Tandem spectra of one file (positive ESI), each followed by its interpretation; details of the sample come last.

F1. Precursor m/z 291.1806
127.040 100 C6H7O3+
81.034 60 C5H5O+
69.034 49 C4H5O+
109.029 45 C6H5O2+
85.029 42 C4H5O2+
132.066 34
86.061 26
99.045 21 C5H7O2+
87.008 17 C3H3O3+
231.051 13
245.150 13
71.050 11 C4H7O+
128.043 11
107.050 10 C7H7O+
97.029 9 C5H5O2+
58.066 9
229.134 9
255.160 8 C14H23O4+ (loss of 2 H2O)
95.086 8 C7H11+
237.149 7 C14H21O3+ (loss of 3 H2O)
93.070 7 C7H9+
86.097 7
81.070 5 C6H9+
105.019 5 C3H5O4+
121.065 5 C8H9O+
53.039 5 C4H5+
84.045 5
273.171 5 C14H25O5+ (loss of H2O)
Ion C14H27O6+, likely [M+H]+ of C14H26O6; structure open. It comes off at 296 s.

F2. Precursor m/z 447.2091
72.082 100 C4H10N+
282.146 28 C13H20N3O4+
300.156 24 C13H22N3O5+
159.113 24 C7H15N2O2+
60.045 18 C2H6NO+
148.061 12 C5H10NO4+
183.077 9 C8H11N2O3+
254.150 9 C12H20N3O3+
247.130 9 C10H19N2O5+
272.161 9
201.088 7 C8H13N2O4+
114.056 7 C5H8NO2+
86.061 6 C4H8NO+
283.148 6
73.085 6
141.066 5 C6H9N2O2+
334.160 5
107.050 4 C7H7O+
187.108 4 C8H15N2O3+
301.158 4
412.207 4
230.139 3
84.045 3
141.102 3
70.066 3
429.195 3
Ion C18H31N4O9+, likely [M+H]+ of C18H30N4O9; structure open. It comes off at 295 s.
Chance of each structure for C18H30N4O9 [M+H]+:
- 0.14 CC(=O)NC(C)C(=O)NC(CO)C(=O)NC(C(=O)NC(CCC(=O)O)C(=O)O)C(C)C (in silico)
- 0.86 not listed

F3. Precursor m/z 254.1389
123.045 100 C7H7O2+
86.097 69 C5H12N+
132.102 59 C6H14NO2+
98.061 12 C5H8NO+
124.048 9
98.985 9
194.082 6 C10H12NO3+ (loss of C3H8O)
85.029 6 C4H5O2+
124.039 6 C6H6NO2+
81.034 5 C5H5O+
133.106 5
209.130 5
87.100 5
236.091 5
70.066 5 C4H8N+
237.123 5
192.102 4
127.040 4 C6H7O3+
111.045 4 C6H7O2+
208.097 4
254.140 4 precursor
107.050 4
134.097 4
84.081 4
67.055 4
176.071 3
212.092 3
219.114 3
Ion C13H20NO4+, likely [M+H]+ of C13H19NO4; structure open. It comes off at 301 s.

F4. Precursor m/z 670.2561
107.050 100 C7H7O+
205.071 97 C8H13O6+
187.061 82 C8H11O5+
85.029 80 C4H5O2+
127.039 51 C6H7O3+
349.114 48 C14H21O10+
109.029 41 C6H5O2+
97.029 34 C5H5O2+
69.034 22 C4H5O+
331.103 21
81.034 15 C5H5O+
145.050 15 C6H9O4+
99.045 12 C5H7O2+
163.060 10 C6H11O5+
350.118 9
206.074 9
108.053 9
188.064 7
61.029 7 C2H5O2+
138.055 4
367.124 4
128.043 3
Ion C27H44NO18+, likely [M+NH4]+ of C27H40O18; structure open. It comes off at 293 s.

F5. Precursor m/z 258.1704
73.066 100 C4H9O+
101.060 99 C5H9O2+
258.171 84 precursor
58.066 72 C3H8N+
69.034 31 C4H5O+
240.123 25
123.117 22 C9H15+
72.082 21 C4H10N+
81.034 18 C5H5O+
166.087 17
107.050 16 C7H7O+
187.061 15
99.045 13 C5H7O2+
81.071 13 C6H9+
55.055 12 C4H7+
127.040 10 C6H7O3+
137.060 9 C8H9O2+
138.092 9 C8H12NO+
128.071 9 C6H10NO2+
85.029 8 C4H5O2+
109.029 8 C6H5O2+
198.149 7 C11H20NO2+ (loss of C2H4O2)
84.082 7 C5H10N+
199.111 6
97.029 6 C5H5O2+
95.086 5 C7H11+
134.061 4 C8H8NO+
152.071 4
Ion formula C13H24NO4+; adduct and structure open. It comes off at 298 s.

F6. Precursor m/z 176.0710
81.034 100 C5H5O+ (loss of C5H5NO)
120.081 27 C8H10N+ (loss of C2O2)
176.070 24 precursor
108.045 23 C6H6NO+ (loss of C4H4O)
145.029 20 C9H5O2+ (loss of CH5N)
149.061 19 C9H9O2+ (loss of HCN)
70.066 16
116.071 14
71.050 14 C4H7O+
149.024 12
158.082 11
117.034 11 C8H5O+ (loss of C2H5NO)
131.086 10
134.061 9 C8H8NO+ (loss of C2H2O)
82.038 8
98.985 8
93.071 8 C7H9+ (loss of C3HNO2)
91.055 8 C7H7+ (loss of C3H3NO2)
88.076 8
134.081 7
60.045 7 C2H6NO+
148.075 7
80.050 7 C5H6N+ (loss of C5H4O2)
149.097 6
105.070 6 C8H9+ (loss of C2HNO2)
74.061 6
95.086 6
107.050 6 C7H7O+ (loss of C3H3NO)
Ion formula C10H10NO2+; adduct and structure open. It comes off at 296 s.

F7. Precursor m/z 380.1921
362.182 100 C16H28NO8+ (loss of H2O)
154.123 26 C9H16NO+
344.171 24 C16H26NO7+ (loss of 2 H2O)
316.176 24 C15H26NO6+ (loss of CH2O2 + H2O)
172.134 23 C9H18NO2+
296.150 20 C15H22NO5+ (loss of CH8O4)
363.186 17
380.195 17 precursor
184.134 15 C10H18NO2+
97.029 10 C5H5O2+
250.144 10 C14H20NO3+
280.155 9 C15H22NO4+
298.165 8
326.161 8 C16H24NO6+ (loss of 3 H2O)
188.071 8 C11H10NO2+
146.060 7 C9H8NO+
218.139 7
127.040 7 C6H7O3+
109.102 6 C8H13+
345.174 6
81.034 6 C5H5O+
69.034 6 C4H5O+
112.040 5 C5H6NO2+
262.144 5
85.029 5 C4H5O2+
87.032 5
143.058 5
107.050 5 C7H7O+
Ion C16H30NO9+, likely [M+H]+ of C16H29NO9; structure open. It comes off at 299 s.

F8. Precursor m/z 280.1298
235.108 100 C12H15N2O3+ (loss of CH3NO)
263.104 74 C13H15N2O4+ (loss of NH3)
136.076 27 C8H10NO+
280.127 23
150.027 19
149.024 18 C8H5O3+
90.056 18 C3H8NO2+
236.112 12
107.050 10 C7H7O+
121.065 10 C8H9O+
264.125 10
91.055 9 C7H7+
164.071 8 C9H10NO2+
225.088 8 C10H13N2O4+ (loss of C3H5N)
112.076 8 C6H10NO+
137.060 7 C8H9O2+
264.104 7
197.092 6 C9H13N2O3+ (loss of C4H5NO)
217.097 6
119.049 6 C8H7O+
87.045 6 C4H7O2+
120.081 6 C8H10N+
69.034 6 C4H5O+
262.122 6
81.034 6 C5H5O+
253.119 5 C12H17N2O4+ (loss of HCN)
263.134 5
70.066 5 C4H8N+
Ion formula C13H18N3O4+; adduct and structure open. It comes off at 292 s.

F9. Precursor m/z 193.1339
148.112 100 C10H14N+ (loss of CH3NO)
175.124 55 C11H15N2+ (loss of H2O)
149.116 18
176.127 11
98.061 11 C5H8NO+ (loss of C6H9N)
84.081 8 C5H10N+
176.071 8
148.076 7 C9H10NO+ (loss of C2H7N)
135.045 6
120.081 6 C8H10N+ (loss of C3H7NO)
94.066 5 C6H8N+ (loss of C5H9NO)
193.134 5 precursor
166.087 5
175.089 4
161.060 4
69.034 4 C4H5O+
105.070 4
133.066 4
136.076 3
110.061 3
108.045 3
122.061 3
176.108 3
Ion formula C11H17N2O+; adduct and structure open. It comes off at 301 s.

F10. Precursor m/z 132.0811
132.081 100 precursor
117.058 17 C8H7N+•
86.097 6
105.070 6 C8H9+ (loss of HCN)
115.055 5 C9H7+ (loss of NH3)
130.066 2
118.061 2
91.055 1 C7H7+ (loss of C2H3N)
69.071 1
73.066 1
73.029 1
116.058 1
74.024 1
Ion formula C9H10N+; adduct and structure open. It comes off at 297 s.

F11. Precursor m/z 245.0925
107.050 100 C7H7O+
139.051 92 C6H7N2O2+
188.071 86 C11H10NO2+ (loss of C2H3NO)
146.060 43 C9H8NO+ (loss of C4H5NO2)
125.108 14
205.098 13
108.053 10
121.040 9 C6H5N2O+
118.066 9 C8H8N+
144.081 9 C10H10N+
140.054 9
123.045 6 C7H7O2+
159.092 5 C10H11N2+ (loss of C3H2O3)
132.081 4 C9H10N+
170.061 4
134.082 4
Ion formula C13H13N2O3+; adduct and structure open. It comes off at 300 s.

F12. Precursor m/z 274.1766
81.071 100 C6H9+
115.087 96 C5H11N2O+
143.082 81 C6H11N2O2+
86.097 52 C5H12N+
132.103 49 C6H14NO2+
130.050 36 C5H8NO3+
84.045 29 C4H6NO+
148.061 25 C5H10NO4+
203.139 24 C9H19N2O3+ (loss of C3H5NO)
72.081 23 C4H10N+
107.050 21 C7H7O+
256.119 20
70.066 18 C4H8N+
84.082 15 C5H10N+
123.081 12 C8H11O+
149.108 11 C9H13N2+
81.034 10 C5H5O+
112.076 10 C6H10NO+
124.076 9 C7H10NO+
109.065 9 C7H9O+
197.083 9
146.063 9
85.029 8 C4H5O2+
110.061 8 C6H8NO+
174.092 8 C11H12NO+
229.085 8
137.059 8 C8H9O2+
212.071 8
Ion C12H24N3O4+, likely [M+H]+ of C12H23N3O4; structure open. It comes off at 302 s.

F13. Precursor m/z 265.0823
265.083 100 precursor
247.072 29 C12H11N2O4+ (loss of H2O)
201.067 19 C11H9N2O2+ (loss of CH2O2 + H2O)
219.077 12 C11H11N2O3+ (loss of CH2O2)
97.029 12 C5H5O2+
176.071 11 C10H10NO2+ (loss of C2H3NO3)
178.087 10 C10H12NO2+ (loss of C2HNO3)
105.071 9 C8H9+
123.045 8 C7H7O2+
229.062 7 C12H9N2O3+ (loss of 2 H2O)
81.034 6 C5H5O+
206.082 6 C11H12NO3+ (loss of CHNO2)
140.071 6 C7H10NO2+
127.039 6 C6H7O3+
137.060 6 C8H9O2+
121.029 5 C7H5O2+
69.034 5 C4H5O+
164.071 5 C9H10NO2+
107.050 4 C7H7O+
136.076 4 C8H10NO+
221.093 4 C11H13N2O3+ (loss of CO2)
173.072 4 C10H9N2O+ (loss of C2H4O4)
248.177 3
224.093 3
248.096 3
174.056 3 C10H8NO2+ (loss of C2H5NO3)
109.029 3 C6H5O2+
220.098 3
Ion formula C12H13N2O5+; adduct and structure open. It comes off at 292 s.

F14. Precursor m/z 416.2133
85.029 100 C4H5O2+
145.050 57 C6H9O4+
127.040 30 C6H7O3+
86.097 23
163.061 23 C6H11O5+
97.029 22 C5H5O2+
237.134 17 C10H21O6+
72.082 15
69.034 11 C4H5O+
325.114 8
61.029 8 C2H5O2+
91.040 7 C3H7O3+
81.034 6 C5H5O+
84.081 6
109.029 6 C6H5O2+
107.050 5 C7H7O+
70.066 5
86.032 5
99.044 5 C5H7O2+
154.087 4 C8H12NO2+
133.061 4
129.103 4
Ion formula C16H34NO11+; adduct and structure open. It comes off at 296 s.

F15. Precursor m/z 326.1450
105.019 100 C3H5O4+
85.029 90 C4H5O2+
127.039 68 C6H7O3+
98.985 65
87.008 35 C3H3O3+
97.029 28 C5H5O2+
231.050 27 C9H11O7+ (loss of C3H13NO2)
69.034 26 C4H5O+
145.050 26 C6H9O4+
109.029 21 C6H5O2+
249.061 20
81.034 14 C5H5O+
174.993 12
99.045 10 C5H7O2+
159.029 8 C6H7O5+
177.139 8
128.043 7
251.000 6
86.032 5
232.054 5
73.029 5 C3H5O2+
106.022 5
291.107 4
61.029 4 C2H5O2+
70.066 4
107.050 4
236.188 4
71.050 3
Ion C12H24NO9+, likely [M+NH4]+ of C12H20O9; structure open. It comes off at 294 s.
Chance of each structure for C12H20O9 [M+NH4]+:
- 0.15 CC(C)OC1OC(COC(=O)CC(=O)O)C(O)C(O)C1O (in silico)
- 0.07 CCCOC1OC(COC(=O)CC(=O)O)C(O)C(O)C1O (in silico)
- 0.78 not listed

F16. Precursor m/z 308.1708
290.161 100 C13H24NO6+ (loss of H2O)
272.150 56 C13H22NO5+ (loss of 2 H2O)
255.160 46
85.029 41 C4H5O2+
86.097 38 C5H12N+
237.149 32
273.172 28
127.040 26 C6H7O3+
81.071 25 C6H9+
147.045 25 C9H7O2+
230.138 25
146.118 25 C7H16NO2+
67.055 24 C5H7+
97.029 23 C5H5O2+
95.086 23 C7H11+
151.123 22
219.138 20
84.082 20 C5H10N+
69.034 20 C4H5O+
121.065 19 C8H9O+
107.050 18 C7H7O+
93.070 18 C7H9+
70.066 17 C4H8N+
159.117 17 C12H15+
69.071 16 C5H9+
81.034 16 C5H5O+
99.081 16 C6H11O+
85.065 14 C5H9O+
Ion C13H26NO7+, likely [M+H]+ of C13H25NO7; structure open. It comes off at 293 s.

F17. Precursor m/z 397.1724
397.173 100 precursor
70.066 49 C4H8N+
175.119 46 C6H15N4O2+
116.071 18 C5H10NO2+
112.088 17 C5H10N3+
60.057 13
107.050 13 C7H7O+
158.093 9 C6H12N3O2+
187.039 8 C11H7O3+
130.098 6 C5H12N3O+
95.061 6 C5H7N2+
115.087 6 C5H11N2O+
133.065 5 C9H9O+
161.060 5 C10H9O2+
71.050 4 C4H7O+
204.067 4 C11H10NO3+
176.123 4
72.081 3 C4H10N+
98.060 3 C5H8NO+
177.055 3 C10H9O3+
125.024 2 C6H5O3+
337.152 2 C15H21N4O5+ (loss of C2H4O2)
294.045 2
97.029 2 C5H5O2+
302.104 2 C16H16NO5+ (loss of CH9N3O2)
97.077 2
157.109 2
71.069 2
Ion C17H25N4O7+, likely [M+H]+ of C17H24N4O7; structure open. Likely class: Carboxylic acids and derivatives. It comes off at 291 s.
Chance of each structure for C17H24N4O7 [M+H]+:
- 0.18 N=C(N)NCCCC(NC(=O)C(O)(CC(=O)O)Cc1ccc(O)cc1)C(=O)O (in silico)
- 0.82 not listed

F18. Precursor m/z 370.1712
127.040 100 C6H7O3+
103.040 87 C4H7O3+
85.029 69 C4H5O2+
145.086 63 C7H13O3+
163.061 62 C6H11O5+
173.081 56 C8H13O4+
145.050 47 C6H9O4+
81.071 39 C6H9+
191.092 37 C8H15O5+
127.076 34 C7H11O2+
99.045 26 C5H7O2+
97.029 24 C5H5O2+
307.104 21 C12H19O9+ (loss of C2H9NO)
109.029 14 C6H5O2+
70.066 13
335.131 13
271.082 12 C12H15O7+ (loss of C2H13NO3)
137.060 11 C8H9O2+
69.034 10 C4H5O+
81.034 10 C5H5O+
101.024 9 C4H5O3+
289.094 9 C12H17O8+ (loss of C2H11NO2)
109.065 8 C7H9O+
287.141 6
128.043 5
353.173 5
235.119 5 C10H19O6+
73.029 5 C3H5O2+
Ion C14H28NO10+, likely [M+NH4]+ of C14H24O10; structure open. It comes off at 300 s.

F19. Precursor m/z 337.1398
274.108 100 C15H16NO4+ (loss of CH5NO2)
337.140 97 precursor
215.071 46 C13H11O3+
319.130 44 C16H19N2O5+ (loss of H2O)
275.111 21
246.113 19 C14H16NO3+ (loss of C2H5NO3)
164.071 15 C9H10NO2+
301.119 10
320.134 10
216.074 9
229.086 8
136.076 7 C8H10NO+
187.076 5 C12H11O2+
257.082 5 C15H13O4+ (loss of CH8N2O2)
146.060 5 C9H8NO+
247.118 4
188.070 4
70.066 4
225.056 3
292.119 3
Ion formula probably C16H21N2O6+. It comes off at 294 s.

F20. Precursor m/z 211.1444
148.112 100 C10H14N+ (loss of CH5NO2)
175.124 68 C11H15N2+ (loss of 2 H2O)
194.082 20
86.097 18 C5H12N+
149.116 16
211.145 14 precursor
98.061 14 C5H8NO+
84.082 13 C5H10N+
176.127 13
194.119 9 C11H16NO2+ (loss of NH3)
124.040 9 C6H6NO2+ (loss of C5H13N)
137.060 9 C8H9O2+ (loss of C3H10N2)
183.150 9 C10H19N2O+ (loss of CO)
152.071 8 C8H10NO2+ (loss of C3H9N)
114.092 8 C6H12NO+ (loss of C5H7NO)
148.076 7 C9H10NO+ (loss of C2H9NO)
166.087 7 C9H12NO2+ (loss of C2H7N)
80.050 6 C5H6N+
110.061 6 C6H8NO+
193.135 6 C11H17N2O+ (loss of H2O)
120.081 5 C8H10N+ (loss of C3H9NO2)
166.123 5 C10H16NO+ (loss of CH3NO)
96.081 5 C6H10N+
82.066 4 C5H8N+
91.055 4 C7H7+
94.066 4 C6H8N+
138.091 4 C8H12NO+ (loss of C3H7NO)
194.028 4
Ion formula C11H19N2O2+; adduct and structure open. It comes off at 298 s.

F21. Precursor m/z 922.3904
922.391 100 precursor
138.055 90 C7H8NO2+
173.093 89 C7H13N2O3+
128.071 89 C6H10NO2+
719.312 32
239.103 26 C11H15N2O4+
302.136 25 C12H20N3O6+
126.055 24 C6H8NO2+
262.140 22 C10H20N3O5+
144.066 20 C6H10NO3+
168.066 20 C8H10NO3+
199.108 18 C9H15N2O3+
186.077 17 C8H12NO4+
82.066 14
301.140 13 C13H21N2O6+
84.045 13
391.183 10
720.315 9
96.045 8
116.071 8 C5H10NO2+
244.130 7 C10H18N3O4+
204.087 7 C8H14NO5+
139.059 6
284.125 5 C12H18N3O5+
174.096 5
98.061 5 C5H8NO+
145.097 5 C6H13N2O2+
109.029 4
Level 3: C37H59N7O20 | [M+H]+ | (NAG)(anNAM)-AemA or isomer | CC(=O)NC1C(OC2C3COC(O3)C(NC(C)=O)C2OC(C)C(=O)NC(C)C(=O)NC(CCC(=O)NC(CCCC(N)C(=O)O)C(=O)NC(C)C(=O)O)C(=O)O)OC(CO)C(O)C1O. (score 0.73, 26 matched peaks). It comes off at 300 s.

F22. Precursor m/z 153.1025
153.103 100 precursor
135.092 50 C8H11N2+ (loss of H2O)
123.092 45 C7H11N2+ (loss of CH2O)
136.096 7
124.095 5
110.085 4
122.084 4
136.076 4 C8H10NO+ (loss of NH3)
126.056 3
108.045 3 C6H6NO+ (loss of C2H7N)
108.081 2 C7H10N+ (loss of CH3NO)
111.045 2
122.037 2
125.061 2
125.071 2
112.076 2
Ion formula C8H13N2O+; adduct and structure open. It comes off at 299 s.

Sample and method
Species: Cyrtopodium glutiniferum
Mass spectrometer: Q Exactive Plus
Preparation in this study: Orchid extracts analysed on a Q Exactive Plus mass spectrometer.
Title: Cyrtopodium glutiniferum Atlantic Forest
